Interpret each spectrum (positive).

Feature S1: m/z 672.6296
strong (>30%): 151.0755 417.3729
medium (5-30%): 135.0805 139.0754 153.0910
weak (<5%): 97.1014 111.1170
Ion formula C44H82NO3+; adduct and structure open. (p = 1.00). Retention time: 600 s. Energy setting: 30.
Fragment ions: 417.3729 C28H49O2+ | 153.0910 C9H13O2+ | 151.0755 C9H11O2+ | 139.0754 C8H11O2+ | 135.0805 C9H11O+ | 111.1170 C8H15+ | 97.1014 C7H13+

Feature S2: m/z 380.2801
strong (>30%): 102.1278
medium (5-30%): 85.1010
Ion formula C22H38NO4+; adduct and structure open. (p = 0.93). Retention time: 745 s. Energy setting: 30.
Fragment ions: 102.1278 C6H16N+ | 85.1010 C6H13+

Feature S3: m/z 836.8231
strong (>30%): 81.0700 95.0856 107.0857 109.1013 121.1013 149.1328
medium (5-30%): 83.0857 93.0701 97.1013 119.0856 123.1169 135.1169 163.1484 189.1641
Ion C57H106NO2+, likely [M+NH4]+ of C57H102O2; structure open. (p = 0.93). Retention time: 704 s. Energy setting: 30.
Fragment ions: 189.1641 C14H21+ | 163.1484 C12H19+ | 149.1328 C11H17+ | 119.0856 C9H11+ | 109.1013 C8H13+ | 107.0857 C8H11+ | 97.1013 C7H13+ | 95.0856 C7H11+ | 93.0701 C7H9+ | 83.0857 C6H11+ | 81.0700 C6H9+

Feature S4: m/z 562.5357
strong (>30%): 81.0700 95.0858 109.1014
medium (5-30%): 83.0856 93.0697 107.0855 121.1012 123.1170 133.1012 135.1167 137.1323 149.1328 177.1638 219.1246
Ion formula C40H68N+; adduct and structure open. (p = 0.96). Retention time: 663 s. Energy setting: 30.
Fragment ions: 177.1638 C13H21+ | 149.1328 C11H17+ | 137.1323 C10H17+ | 133.1012 C10H13+ | 109.1014 C8H13+ | 107.0855 C8H11+ | 95.0858 C7H11+ | 93.0697 C7H9+ | 83.0856 C6H11+ | 81.0700 C6H9+

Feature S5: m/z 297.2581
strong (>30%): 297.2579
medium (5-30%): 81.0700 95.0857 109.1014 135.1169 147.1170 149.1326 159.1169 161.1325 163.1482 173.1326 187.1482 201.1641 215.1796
Ion formula C22H33+; adduct and structure open. (p = 0.92). Retention time: 595 s. Energy setting: 30.
Fragment ions: 297.2579 C22H33+ precursor | 215.1796 C16H23+ (C6H10 lost) | 201.1641 C15H21+ (C7H12 lost) | 187.1482 C14H19+ | 173.1326 C13H17+ | 163.1482 C12H19+ | 161.1325 C12H17+ | 159.1169 C12H15+ | 149.1326 C11H17+ | 147.1170 C11H15+ | 109.1014 C8H13+ | 95.0857 C7H11+ | 81.0700 C6H9+

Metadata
Organism: Arabidopsis thaliana
MS platform: Thermo Q Exactive HF hybrid Orbitrap
Sample: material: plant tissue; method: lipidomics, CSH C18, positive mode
Dataset: Arabidopsis Nit1 knockout metabolomics
Accession: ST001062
